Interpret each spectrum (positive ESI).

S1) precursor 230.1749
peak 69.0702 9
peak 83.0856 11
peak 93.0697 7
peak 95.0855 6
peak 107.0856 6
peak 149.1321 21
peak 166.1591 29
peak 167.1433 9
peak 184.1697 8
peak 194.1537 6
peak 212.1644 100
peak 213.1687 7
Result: Likely formula C12H23NO3 ([M+H]+, ion C12H24NO3+). Likely class: Fatty Acyls. Observed at 238 s.
Peak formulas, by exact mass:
  m/z 212.1644 C12H22NO2+ loss of H2O
  m/z 194.1537 C12H20NO+ loss of 2 H2O
  m/z 184.1697 C11H22NO+ loss of CH2O2
  m/z 167.1433 C11H19O+ loss of CH5NO2
  m/z 166.1591 C11H20N+ loss of CH2O2 + H2O
  m/z 149.1321 C11H17+ loss of CH7NO3
  m/z 107.0856 C8H11+
  m/z 95.0855 C7H11+
  m/z 93.0697 C7H9+
  m/z 83.0856 C6H11+
  m/z 69.0702 C5H9+
Ranked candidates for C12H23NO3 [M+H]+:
  12-amino-12-oxododecanoic acid, NC(=O)CCCCCCCCCCC(=O)O (in silico) (0.21)
  not listed (0.79)

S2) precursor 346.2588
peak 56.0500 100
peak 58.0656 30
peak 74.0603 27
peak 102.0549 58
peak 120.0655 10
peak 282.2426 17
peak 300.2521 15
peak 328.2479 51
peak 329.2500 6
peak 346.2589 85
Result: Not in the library, but it fragments like 3-hydroxytetradecanoyl L-2-aminoadipic acid (CCCCCCCCCCCC(O)CC(=O)NC(CCCC(=O)O)C(=O)O) offset by -42.0106 = -C2H2O. That gives C18H35NO5 ([M+H]+). The scaffold is a hypothesis. Observed at 272 s.
Peak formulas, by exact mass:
  m/z 346.2589 precursor
  m/z 328.2479 C18H34NO4+ loss of H2O
  m/z 282.2426 C17H32NO2+ loss of CH2O2 + H2O
  m/z 120.0655 C4H10NO3+
  m/z 102.0549 C4H8NO2+
  m/z 74.0603 C3H8NO+
  m/z 56.0500 C3H6N+

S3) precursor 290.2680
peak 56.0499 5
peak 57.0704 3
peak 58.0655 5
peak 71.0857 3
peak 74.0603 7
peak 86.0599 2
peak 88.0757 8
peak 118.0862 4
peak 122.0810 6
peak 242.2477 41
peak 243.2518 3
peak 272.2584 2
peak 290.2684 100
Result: Likely formula C16H35NO3 ([M+H]+, ion C16H36NO3+). Likely class: Organonitrogen compounds. Observed at 301 s.
Peak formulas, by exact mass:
  m/z 290.2684 precursor
  m/z 272.2584 C16H34NO2+ loss of H2O
  m/z 242.2477 C15H32NO+ loss of CH4O2
  m/z 122.0810 C4H12NO3+
  m/z 118.0862 C5H12NO2+
  m/z 88.0757 C4H10NO+
  m/z 86.0599 C4H8NO+
  m/z 74.0603 C3H8NO+
  m/z 71.0857 C5H11+
  m/z 58.0655 C3H8N+
  m/z 57.0704 C4H9+
  m/z 56.0499 C3H6N+
Ranked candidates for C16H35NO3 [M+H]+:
  N,N-bis(2-hydroxyethyl)dodecan-1-amine oxide, CCCCCCCCCCCC[N+]([O-])(CCO)CCO (0.49)
  not listed (0.51)

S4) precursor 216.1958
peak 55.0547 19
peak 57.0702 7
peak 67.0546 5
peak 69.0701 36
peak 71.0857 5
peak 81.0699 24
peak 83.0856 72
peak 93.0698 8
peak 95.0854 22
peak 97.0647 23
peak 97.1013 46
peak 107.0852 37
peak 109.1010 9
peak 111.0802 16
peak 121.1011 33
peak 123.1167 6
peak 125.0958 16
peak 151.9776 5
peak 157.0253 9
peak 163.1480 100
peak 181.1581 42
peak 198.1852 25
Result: The ion is C12H26NO2+. Likely class: Fatty Acyls. Observed at 243 s.
Peak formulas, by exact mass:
  m/z 198.1852 C12H24NO+ loss of H2O
  m/z 181.1581 C12H21O+ loss of H2O + NH3
  m/z 163.1480 C12H19+ loss of 2 H2O + NH3
  m/z 123.1167 C9H15+ loss of C3H11NO2
  m/z 121.1011 C9H13+ loss of C3H13NO2
  m/z 111.0802 C7H11O+
  m/z 109.1010 C8H13+
  m/z 107.0852 C8H11+
  m/z 97.1013 C7H13+
  m/z 97.0647 C6H9O+
  m/z 95.0854 C7H11+
  m/z 93.0698 C7H9+
  m/z 83.0856 C6H11+
  m/z 81.0699 C6H9+
  m/z 71.0857 C5H11+
  m/z 69.0701 C5H9+
  m/z 67.0546 C5H7+
  m/z 57.0702 C4H9+
  m/z 55.0547 C4H7+

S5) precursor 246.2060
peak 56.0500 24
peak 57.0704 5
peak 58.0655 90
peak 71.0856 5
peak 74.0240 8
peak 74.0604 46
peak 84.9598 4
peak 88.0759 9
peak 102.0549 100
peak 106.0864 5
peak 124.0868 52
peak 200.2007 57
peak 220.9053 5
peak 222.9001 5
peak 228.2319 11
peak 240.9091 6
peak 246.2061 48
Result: Likely formula C13H27NO3 ([M+H]+, ion C13H28NO3+). Likely class: Carboxylic acids and derivatives. Observed at 266 s.
Peak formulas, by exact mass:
  m/z 246.2061 precursor
  m/z 200.2007 C12H26NO+ loss of CH2O2
  m/z 106.0864 C4H12NO2+
  m/z 102.0549 C4H8NO2+
  m/z 88.0759 C4H10NO+
  m/z 74.0604 C3H8NO+
  m/z 74.0240 C2H4NO2+
  m/z 71.0856 C5H11+
  m/z 58.0655 C3H8N+
  m/z 57.0704 C4H9+
  m/z 56.0500 C3H6N+

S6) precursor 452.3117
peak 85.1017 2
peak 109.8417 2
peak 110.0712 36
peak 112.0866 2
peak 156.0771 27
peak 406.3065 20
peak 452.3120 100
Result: Likely formula C24H41N3O5 ([M+H]+, ion C24H42N3O5+). Likely class: Carboxylic acids and derivatives. Observed at 248 s.
Peak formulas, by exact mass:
  m/z 452.3120 precursor
  m/z 406.3065 C23H40N3O3+ loss of CH2O2
  m/z 156.0771 C6H10N3O2+
  m/z 112.0866 C5H10N3+
  m/z 110.0712 C5H8N3+
  m/z 85.1017 C6H13+
Ranked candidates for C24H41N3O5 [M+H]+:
  O=C(O)CCCCCCCCCCCCCCCCC(=O)NC(Cc1cnc[nH]1)C(=O)O (in silico) (0.12)
  O=C(CCCCCCCC1OC1CCCCCCCCO)NC(Cc1cnc[nH]1)C(=O)O (in silico) (0.04)
  not listed (0.84)

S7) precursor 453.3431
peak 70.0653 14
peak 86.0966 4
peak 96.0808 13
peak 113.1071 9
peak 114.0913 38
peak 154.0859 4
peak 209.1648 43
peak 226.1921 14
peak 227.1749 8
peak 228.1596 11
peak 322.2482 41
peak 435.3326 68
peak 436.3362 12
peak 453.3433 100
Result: The ion is C24H45N4O4+. Likely class: Lactams. Observed at 178 s.
Peak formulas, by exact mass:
  m/z 453.3433 precursor
  m/z 435.3326 C24H43N4O3+ loss of H2O
  m/z 322.2482 C18H32N3O2+
  m/z 228.1596 C12H22NO3+
  m/z 227.1749 C12H23N2O2+
  m/z 226.1921 C12H24N3O+
  m/z 209.1648 C12H21N2O+
  m/z 154.0859 C8H12NO2+
  m/z 114.0913 C6H12NO+
  m/z 113.1071 C6H13N2+
  m/z 96.0808 C6H10N+
  m/z 86.0966 C5H12N+
  m/z 70.0653 C4H8N+

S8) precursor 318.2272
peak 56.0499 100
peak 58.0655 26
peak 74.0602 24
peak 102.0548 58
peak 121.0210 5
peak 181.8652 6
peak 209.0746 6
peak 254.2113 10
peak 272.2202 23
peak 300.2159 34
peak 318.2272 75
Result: Likely formula C16H31NO5 ([M+H]+, ion C16H32NO5+). Likely class: Carboxylic acids and derivatives. Observed at 238 s.
Peak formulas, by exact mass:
  m/z 318.2272 precursor
  m/z 300.2159 C16H30NO4+ loss of H2O
  m/z 254.2113 C15H28NO2+ loss of CH2O2 + H2O
  m/z 102.0548 C4H8NO2+
  m/z 74.0602 C3H8NO+
  m/z 58.0655 C3H8N+
  m/z 56.0499 C3H6N+

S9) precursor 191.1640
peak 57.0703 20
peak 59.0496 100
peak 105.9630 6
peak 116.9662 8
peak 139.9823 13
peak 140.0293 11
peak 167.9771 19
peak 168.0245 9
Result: Likely formula C10H22O3 ([M+H]+, ion C10H23O3+). Likely class: Organooxygen compounds. Observed at 237 s.
Peak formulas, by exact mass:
  m/z 59.0496 C3H7O+
  m/z 57.0703 C4H9+
Ranked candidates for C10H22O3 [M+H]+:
  1-(1-butoxypropan-2-yloxy)propan-2-ol, CCCCOCC(C)OCC(C)O (0.21)
  3-(3-butoxypropoxy)propan-1-ol, CCCCOCCCOCCCO (in silico) (0.05)
  2-(2-butoxypropoxy)propan-1-ol, CCCCOC(C)COC(C)CO (0.04)
  not listed (0.70)

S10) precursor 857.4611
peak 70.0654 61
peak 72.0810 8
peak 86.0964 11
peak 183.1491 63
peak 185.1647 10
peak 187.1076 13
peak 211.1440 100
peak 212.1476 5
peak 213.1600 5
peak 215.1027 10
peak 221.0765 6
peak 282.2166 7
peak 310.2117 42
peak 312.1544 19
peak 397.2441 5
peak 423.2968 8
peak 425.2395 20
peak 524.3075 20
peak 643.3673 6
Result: Likely formula C38H64N8O14 ([M+H]+, ion C38H65N8O14+). Observed at 190 s.
Peak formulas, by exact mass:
  m/z 310.2117 C16H28N3O3+
  m/z 221.0765 C7H13N2O6+
  m/z 215.1027 C9H15N2O4+
  m/z 213.1600 C11H21N2O2+
  m/z 211.1440 C11H19N2O2+
  m/z 187.1076 C8H15N2O3+
  m/z 185.1647 C10H21N2O+
  m/z 183.1491 C10H19N2O+
  m/z 86.0964 C5H12N+
  m/z 72.0810 C4H10N+
  m/z 70.0654 C4H8N+

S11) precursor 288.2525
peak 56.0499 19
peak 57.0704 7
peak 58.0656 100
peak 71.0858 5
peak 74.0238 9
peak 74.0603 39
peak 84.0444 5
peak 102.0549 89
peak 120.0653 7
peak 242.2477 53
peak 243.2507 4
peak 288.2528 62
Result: Likely formula C16H33NO3 ([M+H]+, ion C16H34NO3+). Likely class: Carboxylic acids and derivatives. Observed at 325 s.
Peak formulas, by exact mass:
  m/z 288.2528 precursor
  m/z 242.2477 C15H32NO+ loss of CH2O2
  m/z 120.0653 C4H10NO3+
  m/z 102.0549 C4H8NO2+
  m/z 84.0444 C4H6NO+
  m/z 74.0603 C3H8NO+
  m/z 74.0238 C2H4NO2+
  m/z 71.0858 C5H11+
  m/z 58.0656 C3H8N+
  m/z 57.0704 C4H9+
  m/z 56.0499 C3H6N+

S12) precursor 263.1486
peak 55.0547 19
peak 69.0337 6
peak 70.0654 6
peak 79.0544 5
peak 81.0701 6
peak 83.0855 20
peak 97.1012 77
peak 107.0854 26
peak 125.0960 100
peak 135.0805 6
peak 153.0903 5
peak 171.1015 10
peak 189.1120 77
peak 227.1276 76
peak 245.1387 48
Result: [M+H]+ of C12H22O6. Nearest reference: MG 9:1;O2; the fit is partial. Compound class: monoacylglycerol. Observed at 187 s.
Peak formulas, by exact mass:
  m/z 245.1387 C12H21O5+ loss of H2O
  m/z 227.1276 C12H19O4+ loss of 2 H2O
  m/z 189.1120 C9H17O4+ loss of C3H6O2
  m/z 171.1015 C9H15O3+ loss of C3H8O3
  m/z 153.0903 C9H13O2+
  m/z 135.0805 C9H11O+
  m/z 125.0960 C8H13O+
  m/z 107.0854 C8H11+
  m/z 97.1012 C7H13+
  m/z 83.0855 C6H11+
  m/z 81.0701 C6H9+
  m/z 79.0544 C6H7+
  m/z 69.0337 C4H5O+
  m/z 55.0547 C4H7+

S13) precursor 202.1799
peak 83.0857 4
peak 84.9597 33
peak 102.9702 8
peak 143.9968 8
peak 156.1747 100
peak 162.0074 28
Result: Likely formula C11H23NO2 ([M+H]+, ion C11H24NO2+). Likely class: Carboxylic acids and derivatives. Observed at 236 s.
Peak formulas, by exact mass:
  m/z 156.1747 C10H22N+ loss of CH2O2
  m/z 83.0857 C6H11+
Ranked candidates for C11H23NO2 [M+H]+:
  2-aminoundecanoic acid, CCCCCCCCCC(N)C(=O)O (0.45)
  CC(C)CCCCCCC(N)C(=O)O (in silico) (0.07)
  not listed (0.48)

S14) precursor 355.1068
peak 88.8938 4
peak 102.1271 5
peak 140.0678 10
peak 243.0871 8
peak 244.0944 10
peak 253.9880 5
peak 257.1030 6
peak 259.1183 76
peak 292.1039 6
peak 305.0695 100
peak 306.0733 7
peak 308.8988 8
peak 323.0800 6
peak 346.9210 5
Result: Likely formula C14H18N4O5S ([M+H]+, ion C14H19N4O5S+). Observed at 244 s.
Peak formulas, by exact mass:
  m/z 323.0800 C13H15N4O4S+ loss of CH4O
  m/z 305.0695 C13H13N4O3S+ loss of CH6O2
  m/z 259.1183 C13H15N4O2+ loss of CH4O3S
  m/z 257.1030 C13H13N4O2+ loss of CH6O3S
  m/z 243.0871 C12H11N4O2+

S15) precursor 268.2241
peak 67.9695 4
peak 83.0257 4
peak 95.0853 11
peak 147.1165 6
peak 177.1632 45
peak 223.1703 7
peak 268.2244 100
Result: The ion is C14H31NNaO2+. This ion alone may not settle the call. Observed at 255 s.
Peak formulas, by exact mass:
  m/z 268.2244 precursor
  m/z 177.1632 C13H21+ loss of CH10NNaO2
  m/z 95.0853 C7H11+

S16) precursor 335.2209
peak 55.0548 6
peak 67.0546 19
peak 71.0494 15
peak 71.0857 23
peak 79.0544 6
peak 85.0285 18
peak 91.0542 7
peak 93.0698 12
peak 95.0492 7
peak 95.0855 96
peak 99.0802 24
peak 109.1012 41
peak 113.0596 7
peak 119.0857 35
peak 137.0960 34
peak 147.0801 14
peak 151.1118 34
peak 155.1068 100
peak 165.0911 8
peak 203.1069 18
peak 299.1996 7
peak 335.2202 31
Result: The ion is C20H31O4+. Observed at 354 s.
Peak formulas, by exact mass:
  m/z 335.2202 precursor
  m/z 299.1996 C20H27O2+ loss of 2 H2O
  m/z 203.1069 C13H15O2+
  m/z 165.0911 C10H13O2+
  m/z 155.1068 C9H15O2+
  m/z 151.1118 C10H15O+
  m/z 147.0801 C10H11O+
  m/z 137.0960 C9H13O+
  m/z 119.0857 C9H11+
  m/z 113.0596 C6H9O2+
  m/z 109.1012 C8H13+
  m/z 99.0802 C6H11O+
  m/z 95.0855 C7H11+
  m/z 95.0492 C6H7O+
  m/z 93.0698 C7H9+
  m/z 91.0542 C7H7+
  m/z 85.0285 C4H5O2+
  m/z 79.0544 C6H7+
  m/z 71.0857 C5H11+
  m/z 71.0494 C4H7O+
  m/z 67.0546 C5H7+
  m/z 55.0548 C4H7+

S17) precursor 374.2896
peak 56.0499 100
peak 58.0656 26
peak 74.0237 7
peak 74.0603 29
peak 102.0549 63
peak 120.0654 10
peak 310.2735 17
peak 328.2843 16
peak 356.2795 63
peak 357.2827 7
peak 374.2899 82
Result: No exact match. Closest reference: 3-hydroxyhexadecanoyl L-2-aminoadipic acid, CCCCCCCCCCCCCC(O)CC(=O)NC(CCCC(=O)O)C(=O)O ([M+H]+ 416.3007), shifted by -42.0106 (-C2H2O). Likely C20H39NO5, observed as [M+H]+. The scaffold is a hypothesis. Observed at 303 s.
Peak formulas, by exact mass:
  m/z 374.2899 precursor
  m/z 356.2795 C20H38NO4+ loss of H2O
  m/z 328.2843 C19H38NO3+ loss of CH2O2
  m/z 310.2735 C19H36NO2+ loss of CH2O2 + H2O
  m/z 120.0654 C4H10NO3+
  m/z 102.0549 C4H8NO2+
  m/z 74.0603 C3H8NO+
  m/z 56.0499 C3H6N+

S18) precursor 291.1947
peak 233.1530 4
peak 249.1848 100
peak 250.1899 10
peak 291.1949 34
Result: The ion is C18H27O3+. Observed at 356 s.
Peak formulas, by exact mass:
  m/z 291.1949 precursor
  m/z 249.1848 C16H25O2+ loss of C2H2O
  m/z 233.1530 C15H21O2+ loss of C3H6O

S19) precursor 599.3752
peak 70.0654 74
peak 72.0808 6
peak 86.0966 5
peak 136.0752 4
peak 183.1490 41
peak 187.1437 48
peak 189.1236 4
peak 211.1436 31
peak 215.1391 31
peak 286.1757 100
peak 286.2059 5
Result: Likely formula C28H50N6O8 ([M+H]+, ion C28H51N6O8+). Likely class: Polypeptides. Observed at 188 s.
Peak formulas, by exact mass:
  m/z 286.1757 C13H24N3O4+
  m/z 215.1391 C10H19N2O3+
  m/z 211.1436 C11H19N2O2+
  m/z 189.1236 C8H17N2O3+
  m/z 187.1437 C9H19N2O2+
  m/z 183.1490 C10H19N2O+
  m/z 136.0752 C8H10NO+
  m/z 86.0966 C5H12N+
  m/z 72.0808 C4H10N+
  m/z 70.0654 C4H8N+

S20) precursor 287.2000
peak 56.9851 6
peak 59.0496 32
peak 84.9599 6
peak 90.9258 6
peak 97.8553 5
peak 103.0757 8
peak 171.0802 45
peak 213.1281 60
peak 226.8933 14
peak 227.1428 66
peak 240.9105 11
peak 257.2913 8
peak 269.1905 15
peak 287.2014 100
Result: The ion is C19H27O2+. Likely class: Prenol lipids. Observed at 339 s.
Peak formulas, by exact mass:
  m/z 287.2014 precursor
  m/z 269.1905 C19H25O+ loss of H2O
  m/z 227.1428 C16H19O+ loss of C3H8O
  m/z 213.1281 C15H17O+ loss of C4H10O
  m/z 171.0802 C12H11O+
  m/z 103.0757 C5H11O2+
  m/z 59.0496 C3H7O+

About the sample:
Sample origin: Homo sapiens
Mass spectrometer: Q Exactive
Time: 16:00 h
Material: saliva
Extract: 80% methanol
Dataset: SEED - Saliva Dataset
Keywords: saliva, human, SEED
Repository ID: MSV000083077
